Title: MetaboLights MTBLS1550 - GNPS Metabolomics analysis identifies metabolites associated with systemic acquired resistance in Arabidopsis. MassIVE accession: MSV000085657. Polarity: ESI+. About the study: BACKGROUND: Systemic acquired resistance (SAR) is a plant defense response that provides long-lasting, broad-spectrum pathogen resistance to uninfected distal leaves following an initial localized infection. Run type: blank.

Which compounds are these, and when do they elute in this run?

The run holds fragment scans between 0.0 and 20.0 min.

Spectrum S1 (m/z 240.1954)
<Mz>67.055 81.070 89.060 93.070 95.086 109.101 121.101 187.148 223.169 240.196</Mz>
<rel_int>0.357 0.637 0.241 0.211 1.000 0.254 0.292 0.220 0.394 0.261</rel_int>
<label>"C5H7+" "C6H9+" "" "C7H9+" "C7H11+" "C8H13+" "C9H13+" "C14H19+" "C14H23O2+" "C14H26NO2+ (precursor)"</label>
Which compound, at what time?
Ion formula C14H26NO2+; adduct and structure open. Estimated probability 0.99. tR 7.69 min.

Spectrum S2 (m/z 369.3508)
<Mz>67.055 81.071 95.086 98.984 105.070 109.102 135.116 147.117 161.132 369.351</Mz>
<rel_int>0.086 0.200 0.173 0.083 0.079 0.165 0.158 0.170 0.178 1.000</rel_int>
<label>"C5H7+" "C6H9+" "C7H11+" "" "C8H9+" "C8H13+" "C10H15+" "C11H15+" "C12H17+" "C27H45+ (precursor)"</label>
Which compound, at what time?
Ion formula C27H45+; adduct and structure open. Likely class: Steroids and steroid derivatives. Estimated probability 1.00. tR 6.67 min.
Structure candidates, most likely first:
- Cholestan-3-One, CC(C)CCCC(C)C1CCC2C3CCC4CC(=O)CCC4(C)C3CCC12C as [M+H-H2O]+ (18%)
- 5-beta-cholestan-3-beta,6-beta-diol, CC(C)CCCC(C)C1CCC2C3CC(O)C4CC(O)CCC4(C)C3CCC12C as [M+H-2H2O]+ (7%)
- 5beta-cholestane-3alpha,7alpha-diol, CC(C)CCCC(C)C1CCC2C3C(O)CC4CC(O)CCC4(C)C3CCC12C as [M+H-2H2O]+ (6%)
- 5alpha-Hydroxycholesterol, CC(C)CCCC(C)C1CCC2C3CCC4(O)CC(O)CCC4(C)C3CCC12C as [M+H-2H2O]+ (6%)
- CC(C)CCCC(C)C1CCC2C3CCC4CC(O)CC(O)C4(C)C3CCC12C as [M+H-2H2O]+ (5%)
- other (58%)

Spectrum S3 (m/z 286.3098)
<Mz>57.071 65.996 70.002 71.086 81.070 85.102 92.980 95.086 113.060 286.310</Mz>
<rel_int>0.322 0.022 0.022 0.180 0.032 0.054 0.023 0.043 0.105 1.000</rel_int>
<label>"C4H9+" "" "" "C5H11+" "C6H9+" "C6H13+" "" "C7H11+" "" "C18H40NO+ (precursor)"</label>
Identity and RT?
Ion formula C18H40NO+; adduct and structure open. Estimated probability 1.00. tR 9.69 min.

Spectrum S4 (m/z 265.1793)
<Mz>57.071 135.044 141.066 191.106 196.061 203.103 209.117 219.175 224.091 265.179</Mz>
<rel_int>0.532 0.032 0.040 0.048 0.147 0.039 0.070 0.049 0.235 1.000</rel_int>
<label>"C4H9+" "C8H7O2+" "" "C12H15O2+" "" "" "C12H17O3+" "C15H23O+" "" "C16H25O3+ (precursor)"</label>
Annotation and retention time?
Ion C16H25O3+, likely [M+H]+ of C16H24O3; structure open. Estimated probability 0.97. tR 9.15 min.
Structure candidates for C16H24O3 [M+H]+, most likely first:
- 2-(3,5-ditert-butyl-4-hydroxyphenyl)acetic acid, CC(C)(C)c1cc(CC(=O)O)cc(C(C)(C)C)c1O (9%)
- 1-(3,5-ditert-butyl-4-hydroxyphenyl)-2-hydroxyethanone, CC(C)(C)c1cc(C(=O)CO)cc(C(C)(C)C)c1O (in silico) (3%)
- other (88%)

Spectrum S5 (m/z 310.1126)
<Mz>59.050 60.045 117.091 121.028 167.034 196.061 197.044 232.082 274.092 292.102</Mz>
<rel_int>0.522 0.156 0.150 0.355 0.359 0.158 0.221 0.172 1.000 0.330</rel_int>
<label>"" "C2H6NO+" "" "C7H5O2+" "C8H7O4+" "C9H10NO4+" "C9H9O5+" "C9H14NO6+" "C11H16NO7+" "C11H18NO8+"</label>
What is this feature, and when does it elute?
[M+H]+, C11H19NO9, CC(=O)NC1C(O)CC(O)(C(=O)O)OC1C(O)C(O)CO, N-acetylneuraminate [level 2] The isomer Aceneuramic acid (CC(=O)NC(C(O)CC(=O)C(=O)O)C(O)C(O)C(O)CO) fits about as well. tR 4.66 min.

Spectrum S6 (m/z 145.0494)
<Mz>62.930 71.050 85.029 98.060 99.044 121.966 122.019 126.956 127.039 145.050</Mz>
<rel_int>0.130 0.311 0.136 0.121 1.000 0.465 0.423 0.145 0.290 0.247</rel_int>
<label>"" "C4H7O+" "C4H5O2+" "" "C5H7O2+" "" "" "" "C6H7O3+" "C6H9O4+ (precursor)"</label>
Which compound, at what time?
Ion formula C6H9O4+; adduct and structure open. May be an in-source fragment. Estimated probability 0.99. tR 2.95 min.

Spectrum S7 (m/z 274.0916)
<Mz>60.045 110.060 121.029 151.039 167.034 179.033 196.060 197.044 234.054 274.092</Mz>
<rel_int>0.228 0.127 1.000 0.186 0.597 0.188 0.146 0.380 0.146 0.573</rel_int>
<label>"C2H6NO+" "C6H8NO+" "C7H5O2+" "C8H7O3+" "C8H7O4+" "C9H7O4+" "C9H10NO4+" "C9H9O5+" "" "C11H16NO7+ (precursor)"</label>
Which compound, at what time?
[M+H-2H2O]+ of N-acetylneuraminate (C11H19NO9); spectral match. CC(=O)NC1C(O)CC(O)(C(=O)O)OC1C(O)C(O)CO Regioisomers cannot be ruled out by MS2. tR 5.92 min.

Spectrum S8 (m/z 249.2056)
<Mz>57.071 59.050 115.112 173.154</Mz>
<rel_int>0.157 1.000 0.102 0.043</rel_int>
<label>"C4H9+" "C3H7O+" "C7H15O+" "C10H21O2+"</label>
Identity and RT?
Ion C13H29O4+, likely [M+H]+ of C13H28O4; structure open. Likely class: Organooxygen compounds. Estimated probability 0.99. tR 7.85 min.
Structure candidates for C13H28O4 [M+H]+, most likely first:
- Tri(propylene glycol) butyl ether, CCCCOCC(C)OCC(C)OCC(C)O (11%)
- 2-[2-(2-butoxypropoxy)propoxy]propan-1-ol, CCCCOC(C)COC(C)COC(C)CO (4%)
- 3-[3-(3-butoxypropoxy)propoxy]propan-1-ol, CCCCOCCCOCCCOCCCO (3%)
- other (82%)

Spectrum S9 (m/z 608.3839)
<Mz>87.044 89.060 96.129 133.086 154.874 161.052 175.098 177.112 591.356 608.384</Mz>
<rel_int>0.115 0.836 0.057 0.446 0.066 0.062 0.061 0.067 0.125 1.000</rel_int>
<label>"C4H7O2+" "C4H9O2+ (piece *CCOCCO)" "" "C6H13O3+ (piece *CCOCCOCCO)" "" "" "" "C8H17O4+ (piece *CCOCCOCCOCCO)" "" "C26H58NO14+ (precursor)"</label>
What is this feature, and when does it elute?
C26H54O14, seen as [M+NH4]+; assigned to HO-PEG13-OH, OCCOCCOCCOCCOCCOCCOCCOCCOCCOCCOCCOCCOCCO. Estimated probability 0.95. tR 5.34 min.
Structure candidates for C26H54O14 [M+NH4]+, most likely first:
- HO-PEG13-OH, OCCOCCOCCOCCOCCOCCOCCOCCOCCOCCOCCOCCOCCO (95%)
- other (5%)

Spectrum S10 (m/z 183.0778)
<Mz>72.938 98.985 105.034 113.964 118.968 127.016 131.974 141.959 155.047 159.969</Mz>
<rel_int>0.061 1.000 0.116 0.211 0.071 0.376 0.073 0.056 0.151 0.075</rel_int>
<label>"" "H4O4P+" "" "" "" "C2H8O4P+" "" "" "C4H12O4P+" ""</label>
Annotation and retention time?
C6H15O4P, seen as [M+H]+; assigned to Triethyl phosphate, CCOP(=O)(OCC)OCC. Likely class: Organic phosphoric acids and derivatives. Estimated probability 0.97. tR 6.01 min.
Structure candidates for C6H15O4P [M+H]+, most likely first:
- Triethyl phosphate, CCOP(=O)(OCC)OCC (97%)
- other (3%)

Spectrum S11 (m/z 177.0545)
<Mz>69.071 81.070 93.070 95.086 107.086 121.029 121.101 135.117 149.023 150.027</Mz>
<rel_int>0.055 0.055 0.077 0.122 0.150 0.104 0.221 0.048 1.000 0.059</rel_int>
<label>"" "" "C7H9+" "" "" "C7H5O2+" "" "" "C8H5O3+" ""</label>
Which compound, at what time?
Ion formula C10H9O3+; adduct and structure open. Estimated probability 0.96. tR 8.15 min.
Structure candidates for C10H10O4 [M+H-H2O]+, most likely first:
- Monoethyl phthalate, CCOC(=O)c1ccccc1C(=O)O (19%)
- other (81%)

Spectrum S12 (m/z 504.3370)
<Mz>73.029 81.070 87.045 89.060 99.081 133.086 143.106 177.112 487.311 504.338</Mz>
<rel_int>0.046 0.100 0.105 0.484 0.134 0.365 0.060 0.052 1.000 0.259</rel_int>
<label>"C3H5O2+" "C6H9+" "C4H7O2+" "C4H9O2+" "C6H11O+" "C6H13O3+" "C8H15O2+" "C8H17O4+" "C22H47O11+" "C22H50NO11+ (precursor)"</label>
Identity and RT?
Ion C22H50NO11+, likely [M+NH4]+ of C22H46O11; structure open. Estimated probability 0.93. tR 5.61 min.

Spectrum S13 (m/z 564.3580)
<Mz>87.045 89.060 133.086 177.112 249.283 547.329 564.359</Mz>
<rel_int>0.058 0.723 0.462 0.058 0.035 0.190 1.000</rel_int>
<label>"C4H7O2+" "C4H9O2+ (piece *CCOCCO)" "C6H13O3+ (piece *CCOCCOCCO)" "C8H17O4+ (piece *CCOCCOCCOCCO)" "" "" "C24H54NO13+ (precursor)"</label>
Annotation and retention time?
C24H50O13, seen as [M+NH4]+; assigned to dodecaethylene glycol, OCCOCCOCCOCCOCCOCCOCCOCCOCCOCCOCCOCCO. Likely class: Organooxygen compounds. Estimated probability 0.97. tR 5.27 min.
Structure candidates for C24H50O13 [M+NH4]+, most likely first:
- dodecaethylene glycol, OCCOCCOCCOCCOCCOCCOCCOCCOCCOCCOCCOCCO (97%)
- other (3%)

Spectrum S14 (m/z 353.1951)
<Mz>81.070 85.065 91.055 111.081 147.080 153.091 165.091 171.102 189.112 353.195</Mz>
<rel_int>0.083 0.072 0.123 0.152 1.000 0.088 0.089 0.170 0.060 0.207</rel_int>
<label>"C6H9+" "C5H9O+" "C7H7+" "C7H11O+" "C10H11O+" "C9H13O2+" "C10H13O2+" "C9H15O3+" "C9H17O4+" "C19H29O6+ (precursor)"</label>
Identity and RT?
Ion C19H29O6+, likely [M+H]+ of C19H28O6; structure open. Estimated probability 0.88. tR 11.05 min.

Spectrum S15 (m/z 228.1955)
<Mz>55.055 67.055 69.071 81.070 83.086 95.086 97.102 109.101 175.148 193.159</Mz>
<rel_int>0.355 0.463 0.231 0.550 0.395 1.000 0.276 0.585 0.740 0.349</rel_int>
<label>"C4H7+" "C5H7+" "C5H9+" "C6H9+" "C6H11+" "C7H11+" "C7H13+" "C8H13+" "C13H19+" "C13H21O+"</label>
Annotation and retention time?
Ion formula C13H26NO2+; adduct and structure open. Estimated probability 1.00. tR 7.43 min.

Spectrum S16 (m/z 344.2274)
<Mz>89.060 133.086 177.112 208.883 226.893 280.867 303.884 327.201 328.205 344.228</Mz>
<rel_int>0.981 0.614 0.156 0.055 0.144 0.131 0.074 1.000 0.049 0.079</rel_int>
<label>"C4H9O2+ (piece *CCOCCO)" "C6H13O3+ (piece *CCOCCOCCO)" "C8H17O4+ (piece *CCOCCOCCOCCO)" "" "" "" "" "C14H31O8+" "" "C14H34NO8+ (precursor)"</label>
Annotation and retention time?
C14H30O8, seen as [M+NH4]+; assigned to heptaethylene glycol, OCCOCCOCCOCCOCCOCCOCCO. Likely class: Organooxygen compounds. Estimated probability 0.93. tR 4.81 min.
Structure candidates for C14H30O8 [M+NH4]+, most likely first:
- heptaethylene glycol, OCCOCCOCCOCCOCCOCCOCCO (93%)
- other (7%)

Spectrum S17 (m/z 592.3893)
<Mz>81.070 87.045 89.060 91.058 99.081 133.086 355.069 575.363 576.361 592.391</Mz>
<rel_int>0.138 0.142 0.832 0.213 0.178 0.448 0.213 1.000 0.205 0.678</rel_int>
<label>"C6H9+" "C4H7O2+" "C4H9O2+" "" "C6H11O+" "C6H13O3+" "" "C26H55O13+" "" "C26H58NO13+ (precursor)"</label>
Identity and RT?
Ion C26H58NO13+, likely [M+NH4]+ of C26H54O13; structure open. Likely class: Organooxygen compounds. Estimated probability 0.95. tR 5.74 min.
Structure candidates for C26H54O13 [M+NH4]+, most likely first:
- CCC(CO)(COCCOCCOCCOCCOCCO)COCCOCCOCCOCCOCCO (in silico) (14%)
- OCCOCCOCCOCCOCCOCCCCOCCOCCOCCOCCOCCOCCO (4%)
- other (82%)

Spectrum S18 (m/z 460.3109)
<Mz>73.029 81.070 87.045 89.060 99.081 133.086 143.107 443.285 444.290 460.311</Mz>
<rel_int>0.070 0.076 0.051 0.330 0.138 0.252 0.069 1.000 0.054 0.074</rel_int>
<label>"C3H5O2+" "C6H9+" "C4H7O2+" "C4H9O2+" "C6H11O+" "C6H13O3+" "C8H15O2+" "C20H43O10+" "" "C20H46NO10+ (precursor)"</label>
Which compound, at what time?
Ion C20H46NO10+, likely [M+NH4]+ of C20H42O10; structure open. Likely class: Organooxygen compounds. Estimated probability 0.94. tR 5.55 min.

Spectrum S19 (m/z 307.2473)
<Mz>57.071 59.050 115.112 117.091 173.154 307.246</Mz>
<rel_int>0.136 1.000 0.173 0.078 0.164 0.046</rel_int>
<label>"C4H9+" "C3H7O+" "C7H15O+" "C6H13O2+" "C10H21O2+" "C16H35O5+ (precursor)"</label>
What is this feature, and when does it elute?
Ion C16H35O5+, likely [M+H]+ of C16H34O5; structure open. Likely class: Organooxygen compounds. Estimated probability 0.99. tR 8.61 min.
Structure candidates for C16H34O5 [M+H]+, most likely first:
- CCCCOCC(C)OCC(C)OCC(C)OCC(C)O (30%)
- 3-[3-[3-(3-butoxypropoxy)propoxy]propoxy]propan-1-ol, CCCCOCCCOCCCOCCCOCCCO (24%)
- 2-[2-[2-(2-butoxypropoxy)propoxy]propoxy]propan-1-ol, CCCCOC(C)COC(C)COC(C)COC(C)CO (5%)
- other (41%)

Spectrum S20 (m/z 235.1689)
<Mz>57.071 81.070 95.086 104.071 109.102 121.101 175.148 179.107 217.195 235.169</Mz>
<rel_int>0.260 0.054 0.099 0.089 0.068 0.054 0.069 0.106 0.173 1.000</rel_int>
<label>"C4H9+" "C6H9+" "C7H11+" "" "C8H13+" "C9H13+" "C13H19+" "C11H15O2+" "" "C15H23O2+ (precursor)"</label>
Which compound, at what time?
Ion C15H23O2+, likely [M+H]+ of C15H22O2; structure open. Estimated probability 0.94. tR 10.93 min.
Structure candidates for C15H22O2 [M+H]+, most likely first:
- 3,5-Ditert-butyl-4-hydroxybenzaldehyde, CC(C)(C)c1cc(C=O)cc(C(C)(C)C)c1O (21%)
- 3,5-Di-tert-butylsalicylaldehyde, CC(C)(C)c1cc(C=O)c(O)c(C(C)(C)C)c1 (13%)
- 3,5-Di-tert-butylbenzoic acid, CC(C)(C)c1cc(C(=O)O)cc(C(C)(C)C)c1 (4%)
- other (62%)

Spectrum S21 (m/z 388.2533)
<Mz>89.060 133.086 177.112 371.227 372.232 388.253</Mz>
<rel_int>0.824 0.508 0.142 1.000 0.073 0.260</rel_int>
<label>"C4H9O2+ (piece *CCOCCO)" "C6H13O3+ (piece *CCOCCOCCO)" "C8H17O4+ (piece *CCOCCOCCOCCO)" "C16H35O9+" "" "C16H38NO9+ (precursor)"</label>
Identity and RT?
C16H34O9, seen as [M+NH4]+; assigned to Octaethylene glycol, OCCOCCOCCOCCOCCOCCOCCOCCO. Likely class: Organooxygen compounds. Estimated probability 0.92. tR 4.94 min.
Structure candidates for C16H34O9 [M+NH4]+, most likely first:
- Octaethylene glycol, OCCOCCOCCOCCOCCOCCOCCOCCO (92%)
- other (8%)

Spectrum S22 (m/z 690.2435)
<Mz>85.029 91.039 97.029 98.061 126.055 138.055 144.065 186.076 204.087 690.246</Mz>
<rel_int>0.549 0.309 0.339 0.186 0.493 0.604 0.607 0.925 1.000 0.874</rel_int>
<label>"C4H5O2+" "C3H7O3+" "C5H5O2+" "C5H8NO+" "C6H8NO2+" "C7H8NO2+" "C6H10NO3+" "C8H12NO4+" "C8H14NO5+" "C26H44NO20+ (precursor)"</label>
Which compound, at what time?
Ion formula C26H44NO20+; adduct and structure open. Likely class: Organooxygen compounds. Estimated probability 1.00. tR 10.15 min.

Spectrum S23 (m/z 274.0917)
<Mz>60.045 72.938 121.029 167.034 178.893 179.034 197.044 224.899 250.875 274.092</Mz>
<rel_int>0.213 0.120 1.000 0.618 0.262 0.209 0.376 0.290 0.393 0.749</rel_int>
<label>"C2H6NO+" "" "C7H5O2+" "C8H7O4+" "" "C9H7O4+" "C9H9O5+" "" "" "C11H16NO7+ (precursor)"</label>
Identity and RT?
Ion formula C11H16NO7+; adduct and structure open. Estimated probability 1.00. tR 1.76 min.
Structure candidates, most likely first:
- 5-N-Acetyl-2-deoxy-2,3-didehydro-neuraminic acid, CC(=O)NC1C(O)C=C(C(=O)O)OC1C(O)C(O)CO as [M+H-H2O]+ (27%)
- N-acetylneuraminate, CC(=O)NC1C(O)CC(O)(C(=O)O)OC1C(O)C(O)CO as [M+H-2H2O]+ (26%)
- CC(=O)NC1C2CC(O)(OC1C(O)C(O)CO)C(=O)O2 as [M+H-H2O]+ (7%)
- other (40%)

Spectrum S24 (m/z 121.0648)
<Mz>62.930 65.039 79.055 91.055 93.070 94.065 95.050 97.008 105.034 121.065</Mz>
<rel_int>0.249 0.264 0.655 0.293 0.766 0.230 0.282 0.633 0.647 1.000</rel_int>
<label>"" "C5H5+" "C6H7+" "C7H7+" "C7H9+" "" "C6H7O+" "" "C7H5O+" "C8H9O+ (precursor)"</label>
Identity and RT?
Ion formula C8H9O+; adduct and structure open. Estimated probability 0.99. tR 3.71 min.

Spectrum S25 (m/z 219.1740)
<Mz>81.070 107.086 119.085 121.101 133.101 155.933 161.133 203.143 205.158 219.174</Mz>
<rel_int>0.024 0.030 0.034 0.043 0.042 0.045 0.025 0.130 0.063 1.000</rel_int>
<label>"C6H9+" "C8H11+" "C9H11+" "C9H13+" "C10H13+" "" "C12H17+" "C14H19O+" "C14H21O+" "C15H23O+ (precursor)"</label>
What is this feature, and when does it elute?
Ion formula C15H23O+; adduct and structure open. Estimated probability 1.00. tR 9.12 min.
Structure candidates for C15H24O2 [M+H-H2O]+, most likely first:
- 3,5-Di-tert-butyl-4-hydroxybenzyl alcohol, CC(C)(C)c1cc(CO)cc(C(C)(C)C)c1O (24%)
- 2,6-di-tert-butyl-4-methoxyphenol, COc1cc(C(C)(C)C)c(O)c(C(C)(C)C)c1 (13%)
- other (63%)

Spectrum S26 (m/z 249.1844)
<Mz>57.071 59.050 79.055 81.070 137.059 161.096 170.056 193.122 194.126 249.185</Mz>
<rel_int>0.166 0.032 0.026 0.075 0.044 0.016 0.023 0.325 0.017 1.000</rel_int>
<label>"C4H9+" "C3H7O+" "C6H7+" "C6H9+" "C8H9O2+" "C11H13O+" "" "C12H17O2+" "" "C16H25O2+ (precursor)"</label>
What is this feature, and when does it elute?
Ion C16H25O2+, likely [M+H]+ of C16H24O2; structure open. Estimated probability 0.95. tR 10.36 min.
Structure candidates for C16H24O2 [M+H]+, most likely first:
- 3',5'-Bis(tert-butyl)-4'-hydroxyacetophenone, CC(=O)c1cc(C(C)(C)C)c(O)c(C(C)(C)C)c1 (36%)
- other (64%)

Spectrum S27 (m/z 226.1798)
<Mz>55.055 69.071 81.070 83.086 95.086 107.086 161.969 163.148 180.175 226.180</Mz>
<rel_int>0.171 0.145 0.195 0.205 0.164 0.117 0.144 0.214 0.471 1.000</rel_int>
<label>"C4H7+" "C5H9+" "C6H9+" "C6H11+" "C7H11+" "C8H11+" "" "C12H19+" "C12H22N+" "C13H24NO2+ (precursor)"</label>
What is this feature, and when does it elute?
Ion formula C13H24NO2+; adduct and structure open. Estimated probability 1.00. tR 6.83 min.

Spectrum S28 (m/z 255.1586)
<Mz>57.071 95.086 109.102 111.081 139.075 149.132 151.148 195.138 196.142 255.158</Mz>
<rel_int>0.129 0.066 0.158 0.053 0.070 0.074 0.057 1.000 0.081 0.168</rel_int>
<label>"C4H9+" "C7H11+" "C8H13+" "C7H11O+" "C8H11O2+" "C11H17+" "C11H19+" "C12H19O2+" "" "C14H23O4+ (precursor)"</label>
Identity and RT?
Ion C14H23O4+, likely [M+H]+ of C14H22O4; structure open. Estimated probability 0.90. tR 7.88 min.

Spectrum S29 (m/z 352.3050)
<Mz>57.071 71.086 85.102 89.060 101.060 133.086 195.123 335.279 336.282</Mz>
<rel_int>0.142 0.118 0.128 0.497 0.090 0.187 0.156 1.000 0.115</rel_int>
<label>"C4H9+" "C5H11+" "C6H13+" "" "C5H9O2+" "" "C8H19O5+" "C18H39O5+" ""</label>
Annotation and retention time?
Ion C18H42NO5+, likely [M+NH4]+ of C18H38O5; structure open. Estimated probability 0.94. tR 10.51 min.
Structure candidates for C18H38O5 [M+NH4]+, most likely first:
- 2-[2-[2-(2-decoxyethoxy)ethoxy]ethoxy]ethanol, CCCCCCCCCCOCCOCCOCCOCCO (37%)
- 2-[2-[2-[2-(8-methylnonoxy)ethoxy]ethoxy]ethoxy]ethanol, CC(C)CCCCCCCOCCOCCOCCOCCO (5%)
- other (58%)
